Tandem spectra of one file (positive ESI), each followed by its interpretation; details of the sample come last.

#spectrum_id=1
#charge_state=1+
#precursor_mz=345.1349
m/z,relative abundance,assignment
130.065,100,C9H8N+ indolylmethyl (quinolinium)
170.060,23,C11H8NO+ (loss of C9H9N3O)
174.066,8,C9H8N3O+ (loss of C11H9NO)
177.066,3,C9H9N2O2+ (loss of C11H8N2)
186.067,4,
214.062,33,C11H8N3O2+ (piece *C1C(=O)NCc2nc3ccccc3c(=O)n21)
216.077,61,C11H10N3O2+ (piece *C1C(=O)NCc2nc3ccccc3c(=O)n21)
345.135,32,C20H17N4O2+ precursor
$$$$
[M+H]+ of Glyantrypine (C20H16N4O2); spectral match. O=C1NCc2nc3ccccc3c(=O)n2C1Cc1c[nH]c2ccccc12. It comes off at 248 s.

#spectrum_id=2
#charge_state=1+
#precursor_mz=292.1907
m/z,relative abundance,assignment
60.045,14,C2H6NO+
67.055,6,C5H7+
69.070,6,C5H9+
81.070,9,C6H9+
93.070,8,C7H9+ (loss of C10H17NO3)
94.065,9,C6H8N+ (loss of C11H18O3)
95.049,13,C6H7O+ (loss of C11H19NO2)
95.085,14,C7H11+ (loss of C10H15NO3)
107.086,10,C8H11+ (loss of C9H15NO3)
109.101,24,C8H13+ (loss of C9H13NO3)
121.101,7,C9H13+ (loss of C8H13NO3)
123.044,8,C7H7O2+ (loss of C10H19NO)
133.101,16,C10H13+ (loss of C7H13NO3)
137.059,7,C8H9O2+ (loss of C9H17NO)
138.055,16,C7H8NO2+ (loss of C10H18O)
140.070,100,C7H10NO2+ (loss of C10H16O)
141.055,22,C7H9O3+ (loss of C10H17N)
149.132,6,C11H17+ (loss of C6H9NO3)
154.087,13,C8H12NO2+ (loss of C9H14O)
164.071,6,C9H10NO2+ (loss of C8H16O)
182.081,47,C9H12NO3+ (loss of C8H14)
187.148,15,C14H19+ (loss of C3H7NO3)
197.133,18,C15H17+ (loss of C2H9NO3)
200.091,27,
213.127,11,C15H17O+ (loss of C2H9NO2)
215.143,12,C15H19O+ (loss of C2H7NO2)
274.180,66,C17H24NO2+ (loss of H2O)
292.191,49,C17H26NO3+ precursor
$$$$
Tentative composition C17H26NO3+. It comes off at 250 s.
Chance of each structure for C17H25NO3 [M+H]+: CC=CC(C)=CC(C)C(=O)CCCC1CC(=O)NC(=O)C1 (in silico): 12%; something else: 88%

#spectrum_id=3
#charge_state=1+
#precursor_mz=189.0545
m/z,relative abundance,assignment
91.054,3,
103.054,4,C8H7+ (loss of C3H2O3)
131.049,83,C9H7O+ (loss of C2H2O2)
143.049,3,
159.044,56,C10H7O2+ (loss of CH2O)
178.934,4,
189.054,100,C11H9O3+ precursor
$$$$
Ion formula C11H9O3+; adduct and structure open. It comes off at 215 s.

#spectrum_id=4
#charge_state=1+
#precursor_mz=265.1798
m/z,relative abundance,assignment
55.055,9,C4H7+
57.070,8,C4H9+
67.054,14,C5H7+ (loss of C11H18O3)
69.070,24,C5H9+ (loss of C11H16O3)
79.054,13,C6H7+ (loss of C10H18O3)
81.034,14,C5H5O+ (loss of C11H20O2)
81.070,18,C6H9+ (loss of C10H16O3)
93.070,9,C7H9+ (loss of C9H16O3)
95.049,72,C6H7O+ (loss of C10H18O2)
95.086,13,C7H11+ (loss of C9H14O3)
97.065,12,C6H9O+ (loss of C10H16O2)
107.049,8,C7H7O+ (loss of C9H18O2)
109.064,8,C7H9O+ (loss of C9H16O2)
117.070,7,C9H9+ (loss of C7H16O3)
121.065,12,C8H9O+ (loss of C8H16O2)
123.044,66,C7H7O2+ (loss of C9H18O)
123.117,10,C9H15+ (loss of C7H10O3)
131.085,10,C10H11+ (loss of C6H14O3)
135.080,20,C9H11O+ (loss of C7H14O2)
141.054,50,C7H9O3+ (loss of C9H16)
149.060,13,C9H9O2+ (loss of C7H16O)
149.096,8,C10H13O+ (loss of C6H12O2)
153.091,8,C9H13O2+ (loss of C7H12O)
201.164,13,C15H21+ (loss of CH2O2 + H2O)
219.174,24,C15H23O+ (loss of CH2O2)
229.159,11,C16H21O+ (loss of 2 H2O)
247.169,21,C16H23O2+ (loss of H2O)
265.180,100,C16H25O3+ precursor
$$$$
Ion formula C16H25O3+; adduct and structure open. It comes off at 293 s.

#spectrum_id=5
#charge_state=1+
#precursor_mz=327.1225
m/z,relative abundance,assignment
149.023,6,C8H5O3+ (loss of C11H14O2)
239.071,5,C15H11O3+ (loss of C4H8O2)
263.106,13,C18H15O2+ (loss of CH2O2 + H2O)
281.118,3,
291.102,41,C19H15O3+ (loss of 2 H2O)
309.112,100,C19H17O4+ (loss of H2O)
327.122,7,C19H19O5+ precursor
$$$$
Ion formula C19H19O5+; adduct and structure open. It comes off at 282 s.

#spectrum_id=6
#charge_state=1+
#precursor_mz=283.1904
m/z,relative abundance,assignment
55.055,6,C4H7+
67.055,7,C5H7+
69.070,7,C5H9+
79.054,6,C6H7+
81.034,7,C5H5O+
81.070,10,C6H9+
93.070,6,C7H9+ (loss of C9H18O4)
95.049,26,C6H7O+ (loss of C10H20O3)
95.085,12,C7H11+ (loss of C9H16O4)
97.065,6,C6H9O+ (loss of C10H18O3)
107.049,6,C7H7O+ (loss of C9H20O3)
109.065,15,C7H9O+ (loss of C9H18O3)
121.065,6,C8H9O+ (loss of C8H18O3)
123.044,27,C7H7O2+ (loss of C9H20O2)
123.080,62,C8H11O+ (loss of C8H16O3)
123.117,6,C9H15+ (loss of C7H12O4)
125.060,11,C7H9O2+ (loss of C9H18O2)
135.080,10,C9H11O+ (loss of C7H16O3)
141.055,18,C7H9O3+ (loss of C9H18O)
149.060,8,C9H9O2+ (loss of C7H18O2)
151.075,83,C9H11O2+ (loss of C7H16O2)
167.070,6,C9H11O3+ (loss of C7H16O)
169.086,100,C9H13O3+ (loss of C7H14O)
171.065,10,C8H11O4+ (loss of C8H16)
219.175,8,C15H23O+ (loss of CH2O2 + H2O)
247.169,9,C16H23O2+ (loss of 2 H2O)
265.180,18,C16H25O3+ (loss of H2O)
283.190,19,C16H27O4+ precursor
$$$$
Ion C16H27O4+, likely [M+H]+ of C16H26O4; structure open. It comes off at 291 s.
Chance of each structure for C16H26O4 [M+H]+: Pholiotone A, CCCCCCC(O)CC1CC2=C(O1)C(O)CCC2=O: 7%; CCCCCCC(O)C1CCC2=C(O1)C(O)CCC2=O: 6%; Pholiotone B, CCCCCCC(O)CC1CC2=C(CCC(O)C2=O)O1: 6%; CCCCCC(O)CC1CCC2=C(O1)C(O)CCC2=O: 3%; something else: 78%

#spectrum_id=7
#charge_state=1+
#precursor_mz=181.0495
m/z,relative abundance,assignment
65.039,11,C5H5+ (loss of C4H4O4)
79.054,4,C6H7+ (loss of C3H2O4)
84.960,5,
93.034,20,C6H5O+ (loss of C3H4O3)
97.065,5,C6H9O+ (loss of C3O3)
121.028,58,C7H5O2+ (loss of C2H4O2)
139.039,8,C7H7O3+ (loss of C2H2O)
149.023,23,C8H5O3+ (loss of CH4O)
153.055,100,C8H9O3+ (loss of CO)
167.034,34,C8H7O4+ (loss of CH2)
181.049,39,C9H9O4+ precursor
$$$$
Ion formula C9H9O4+; adduct and structure open. It comes off at 232 s.

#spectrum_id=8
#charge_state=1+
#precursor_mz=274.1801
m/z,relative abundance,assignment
57.034,21,C3H5O+
79.054,9,C6H7+ (loss of C11H17NO2)
81.070,11,C6H9+ (loss of C11H15NO2)
93.070,12,C7H9+ (loss of C10H15NO2)
95.085,14,C7H11+ (loss of C10H13NO2)
105.070,9,C8H9+ (loss of C9H15NO2)
107.085,19,C8H11+ (loss of C9H13NO2)
109.102,10,C8H13+ (loss of C9H11NO2)
119.086,14,C9H11+ (loss of C8H13NO2)
121.101,19,C9H13+ (loss of C8H11NO2)
131.086,8,C10H11+ (loss of C7H13NO2)
133.101,54,C10H13+ (loss of C7H11NO2)
145.101,9,C11H13+ (loss of C6H11NO2)
147.116,10,C11H15+ (loss of C6H9NO2)
149.132,22,C11H17+ (loss of C6H7NO2)
169.101,8,C13H13+ (loss of C4H11NO2)
171.117,10,C13H15+ (loss of C4H9NO2)
187.148,15,C14H19+ (loss of C3H5NO2)
197.132,47,C15H17+ (loss of C2H7NO2)
211.147,9,C16H19+ (loss of CH5NO2)
213.127,15,C15H17O+ (loss of C2H7NO)
215.143,20,C15H19O+ (loss of C2H5NO)
239.142,9,
253.074,8,
256.170,10,C17H22NO+ (loss of H2O)
257.154,13,C17H21O2+ (loss of NH3)
258.111,21,
274.180,100,C17H24NO2+ precursor
$$$$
Ion formula C17H24NO2+; adduct and structure open. It comes off at 254 s.

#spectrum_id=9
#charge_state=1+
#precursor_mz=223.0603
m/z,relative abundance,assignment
93.033,5,C6H5O+ (loss of C5H6O4)
111.044,13,C6H7O2+ (loss of C5H4O3)
121.028,37,C7H5O2+ (loss of C4H6O3)
135.044,4,
149.023,100,C8H5O3+ (loss of C3H6O2)
153.054,8,C8H9O3+ (loss of C3H2O2)
163.039,9,C9H7O3+ (loss of C2H4O2)
167.034,44,C8H7O4+ (loss of C3H4O)
181.049,19,C9H9O4+ (loss of C2H2O)
191.034,14,C10H7O4+ (loss of CH4O)
223.060,3,C11H11O5+ precursor
$$$$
Ion formula C11H11O5+; adduct and structure open. It comes off at 231 s.

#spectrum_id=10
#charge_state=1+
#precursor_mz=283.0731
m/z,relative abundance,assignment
58.942,5,
71.049,26,C4H7O+
81.912,6,
95.049,14,C6H7O+ (loss of C9H9KO2)
97.029,13,C5H5O2+ (loss of C10H11KO)
99.044,100,C5H7O2+ (loss of C10H9KO)
145.065,7,C10H9O+ (loss of C5H7KO2)
159.080,8,C11H11O+ (loss of C4H5KO2)
171.021,12,C9H8KO+ (loss of C6H8O2)
185.037,7,C10H10KO+ (loss of C5H6O2)
223.051,14,
235.050,5,
265.063,10,C15H14KO2+ (loss of H2O)
283.074,46,C15H16KO3+ precursor
$$$$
Ion formula C15H16KO3+; adduct and structure open. This ion alone may not settle the call. It comes off at 254 s.

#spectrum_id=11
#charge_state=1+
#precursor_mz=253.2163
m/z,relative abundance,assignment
55.055,14,C4H7+ (loss of C12H22O2)
57.070,15,C4H9+ (loss of C12H20O2)
67.055,52,C5H7+ (loss of C11H22O2)
69.070,25,C5H9+ (loss of C11H20O2)
71.049,39,C4H7O+ (loss of C12H22O)
79.054,13,C6H7+ (loss of C10H22O2)
81.070,64,C6H9+ (loss of C10H20O2)
83.086,24,C6H11+ (loss of C10H18O2)
91.054,17,C7H7+ (loss of C9H22O2)
93.070,22,C7H9+ (loss of C9H20O2)
95.086,100,C7H11+ (loss of C9H18O2)
97.065,18,C6H9O+ (loss of C10H20O)
99.044,15,C5H7O2+ (loss of C11H22)
107.085,15,C8H11+ (loss of C8H18O2)
109.101,42,C8H13+ (loss of C8H16O2)
111.080,10,C7H11O+ (loss of C9H18O)
119.086,26,C9H11+ (loss of C7H18O2)
121.101,23,C9H13+ (loss of C7H16O2)
123.117,13,C9H15+ (loss of C7H14O2)
133.101,35,C10H13+ (loss of C6H16O2)
135.117,30,C10H15+ (loss of C6H14O2)
147.117,22,
151.148,21,C11H19+ (loss of C5H10O2)
161.132,18,
209.190,12,C14H25O+ (loss of C2H4O)
217.195,63,C16H25+ (loss of 2 H2O)
235.206,24,C16H27O+ (loss of H2O)
253.218,29,C16H29O2+ precursor
$$$$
Ion formula C16H29O2+; adduct and structure open. It comes off at 286 s.

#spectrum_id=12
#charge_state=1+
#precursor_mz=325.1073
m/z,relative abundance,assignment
69.034,8,C4H5O+
84.069,5,
133.029,5,C8H5O2+ (loss of C11H12O3)
145.050,6,C6H9O4+ (loss of C13H8O)
175.115,5,
209.059,9,C14H9O2+ (loss of C5H8O3)
215.861,5,
225.055,5,C14H9O3+ (loss of C5H8O2)
233.094,8,
237.056,13,
237.089,7,
247.076,6,C17H11O2+ (loss of C2H6O3)
261.091,46,C18H13O2+ (loss of CH2O2 + H2O)
265.086,15,C17H13O3+ (loss of C2H4O2)
268.961,5,
271.075,12,C19H11O2+ (loss of 3 H2O)
279.101,77,C18H15O3+ (loss of CH2O2)
289.086,75,C19H13O3+ (loss of 2 H2O)
296.104,14,C18H16O4+•
297.079,8,
297.112,38,C18H17O4+ (loss of CO)
304.922,6,
307.096,64,C19H15O4+ (loss of H2O)
325.107,100,C19H17O5+ precursor
$$$$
Ion formula C19H17O5+; adduct and structure open. It comes off at 269 s.

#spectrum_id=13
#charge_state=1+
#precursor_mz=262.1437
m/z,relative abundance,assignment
69.070,2,C5H9+ (loss of C10H11NO3)
81.070,3,C6H9+ (loss of C9H11NO3)
97.065,2,
105.033,3,C7H5O+ (loss of C8H15NO2)
109.064,2,
109.101,4,C8H13+ (loss of C7H7NO3)
112.039,2,
119.086,2,
130.065,11,C9H8N+ (loss of C6H12O3)
131.085,2,
133.101,2,
147.117,2,
157.101,8,C12H13+ (loss of C3H7NO3)
158.096,52,C11H12N+ (loss of C4H8O3)
171.117,3,C13H15+ (loss of C2H5NO3)
175.111,11,C12H15O+ (loss of C3H5NO2)
189.127,3,C13H17O+ (loss of C2H3NO2)
202.086,2,
262.144,100,C15H20NO3+ precursor
$$$$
Ion formula C15H20NO3+; adduct and structure open. It comes off at 255 s.

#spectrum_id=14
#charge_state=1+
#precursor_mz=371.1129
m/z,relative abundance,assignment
103.054,11,C8H7+
131.049,100,C9H7O+
149.023,5,C8H5O3+
167.034,8,C8H7O4+
181.049,31,C9H9O4+ (loss of C11H10O3)
$$$$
Ion C20H19O7+, likely [M+H]+ of C20H18O7; structure open. It comes off at 230 s.

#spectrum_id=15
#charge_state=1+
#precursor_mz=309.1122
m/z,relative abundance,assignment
66.923,2,
69.034,3,C4H5O+
85.955,2,
98.995,2,
99.888,2,
149.023,5,C8H5O3+ (loss of C11H12O)
171.029,3,
239.070,8,C15H11O3+ (loss of C4H6O)
254.102,3,
263.106,16,C18H15O2+ (loss of CH2O2)
273.090,5,
281.116,6,C18H17O3+ (loss of CO)
291.102,65,C19H15O3+ (loss of H2O)
309.112,100,C19H17O4+ precursor
$$$$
Ion formula C19H17O4+; adduct and structure open. It comes off at 283 s.

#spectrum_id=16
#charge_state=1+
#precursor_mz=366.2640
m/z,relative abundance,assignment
181.066,5,
232.171,4,
262.179,5,
325.033,4,
330.243,45,C21H32NO2+ (loss of 2 H2O)
348.253,100,C21H34NO3+ (loss of H2O)
366.264,91,C21H36NO4+ precursor
$$$$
Ion formula C21H36NO4+; adduct and structure open. It comes off at 275 s.

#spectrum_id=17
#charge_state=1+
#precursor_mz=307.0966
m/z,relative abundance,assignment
243.081,5,C18H11O+ (loss of CH2O2 + H2O)
261.091,23,C18H13O2+ (loss of CH2O2)
271.076,22,C19H11O2+ (loss of 2 H2O)
279.101,3,
289.086,100,C19H13O3+ (loss of H2O)
307.096,60,C19H15O4+ precursor
$$$$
Ion formula C19H15O4+; adduct and structure open. It comes off at 270 s.

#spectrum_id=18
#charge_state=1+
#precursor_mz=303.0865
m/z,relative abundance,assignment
151.039,8,C8H7O3+ (loss of C8H8O3)
179.034,5,C9H7O4+ (loss of C7H8O2)
187.075,5,C12H11O2+ (loss of C4H4O4)
215.070,32,C13H11O3+ (loss of C3H4O3)
227.070,9,C14H11O3+ (loss of C2H4O3)
243.065,100,C14H11O4+ (loss of C2H4O2)
244.073,30,C14H12O4+•
247.060,8,C13H11O5+ (loss of C3H4O)
257.081,4,
259.097,10,C15H15O4+ (loss of CO2)
271.060,7,C15H11O5+ (loss of CH4O)
275.091,33,C15H15O5+ (loss of CO)
285.076,10,C16H13O5+ (loss of H2O)
303.086,69,C16H15O6+ precursor
$$$$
Ion C16H15O6+, likely [M+H]+ of C16H14O6; structure open. It comes off at 285 s.

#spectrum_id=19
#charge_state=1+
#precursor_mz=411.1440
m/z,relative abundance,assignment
52.971,4,
55.976,3,
201.162,4,
243.065,8,C14H11O4+ (loss of C9H12O3)
277.085,11,
289.087,6,C19H13O3+ (loss of C4H10O4)
293.118,6,
305.082,20,C19H13O4+ (loss of C4H10O3)
305.113,5,
306.089,6,
319.096,10,C20H15O4+ (loss of C3H8O3)
320.104,48,C20H16O4+•
321.077,10,C19H13O5+ (loss of C4H10O2)
321.111,18,C20H17O4+ (loss of C3H6O3)
333.076,23,C20H13O5+ (loss of C3H10O2)
336.099,12,C20H16O5+•
336.136,14,C21H20O4+•
337.107,20,C20H17O5+ (loss of C3H6O2)
348.099,73,C21H16O5+•
349.071,8,C20H13O6+ (loss of C3H10O)
351.123,31,C21H19O5+ (loss of C2H4O2)
352.130,38,C21H20O5+•
355.757,5,
360.658,5,
364.094,15,C21H16O6+•
379.118,100,C22H19O6+ (loss of CH4O)
$$$$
Ion formula C23H23O7+; adduct and structure open. It comes off at 240 s.
Chance of each structure for C23H24O8 [M+H-H2O]+: COC(=O)C1C(CO)=Cc2cc3c(cc2C1c1cc(OC)c(OC)c(OC)c1)OCO3: 22%; COC(=O)C1=Cc2cc3c(cc2C(c2cc(OC)c(OC)c(OC)c2)C1CO)OCO3 (in silico): 4%; COc1cc(C2c3cc4c(cc3C(OC)C3COC(=O)C23)OCO4)cc(OC)c1OC: 3%; COc1cc(C2c3cc4c(cc3C(OC)C3C(=O)OCC23)OCO4)cc(OC)c1OC: 3%; something else: 68%

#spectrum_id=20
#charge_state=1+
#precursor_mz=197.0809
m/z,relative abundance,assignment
71.050,3,
95.049,6,C6H7O+ (loss of C4H6O3)
109.065,18,C7H9O+ (loss of C3H4O3)
111.080,11,C7H11O+ (loss of C3H2O3)
113.060,37,C6H9O2+ (loss of C4H4O2)
123.044,12,C7H7O2+ (loss of C3H6O2)
137.060,4,
151.075,44,C9H11O2+ (loss of CH2O2)
155.070,7,C8H11O3+ (loss of C2H2O)
161.060,18,C10H9O2+ (loss of 2 H2O)
179.070,100,C10H11O3+ (loss of H2O)
197.081,26,C10H13O4+ precursor
$$$$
Ion C10H13O4+, likely [M+H]+ of C10H12O4; structure open. It comes off at 267 s.

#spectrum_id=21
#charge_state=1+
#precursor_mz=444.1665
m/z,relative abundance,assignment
169.076,4,
171.055,4,
171.092,12,C11H11N2+
183.092,6,C12H11N2+
188.082,11,C10H10N3O+
199.050,10,C11H7N2O2+
199.087,23,C12H11N2O+
211.087,3,
214.098,5,C12H12N3O+
228.077,32,C12H10N3O2+
229.097,11,C13H13N2O2+
240.077,100,C13H10N3O2+
257.092,10,C14H13N2O3+ (loss of C10H9N3O)
383.114,5,C22H15N4O3+ (loss of C2H7NO)
426.156,10,C24H20N5O3+ (loss of H2O)
$$$$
Ion C24H22N5O4+, likely [M+H]+ of C24H21N5O4; structure open. It comes off at 278 s.

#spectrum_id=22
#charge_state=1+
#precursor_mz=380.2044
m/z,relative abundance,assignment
139.037,11,C5H8NaO3+
146.084,6,
166.084,14,C7H13NNaO2+
226.105,8,C9H17NNaO4+ (loss of C9H14O2)
243.017,8,
264.157,74,C13H23NNaO3+ (loss of C5H8O3)
265.003,8,
285.968,6,
380.204,100,C18H31NNaO6+ precursor
$$$$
Ion C18H31NNaO6+, likely [M+Na]+ of C18H31NO6; structure open. Class: Hydroxy acids and derivatives. It comes off at 235 s.
Chance of each structure for C18H31NO6 [M+Na]+: CCC=C(C)C(O)C(C)C(=O)NCC(=O)C(C)C(O)C(C)C(=O)OC: 19%; something else: 81%

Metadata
Acquired on: Q Exactive
Preparation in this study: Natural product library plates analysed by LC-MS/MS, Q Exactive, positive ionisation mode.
Method: Q Exactive, positive mode
Material: natural product library plate
Project: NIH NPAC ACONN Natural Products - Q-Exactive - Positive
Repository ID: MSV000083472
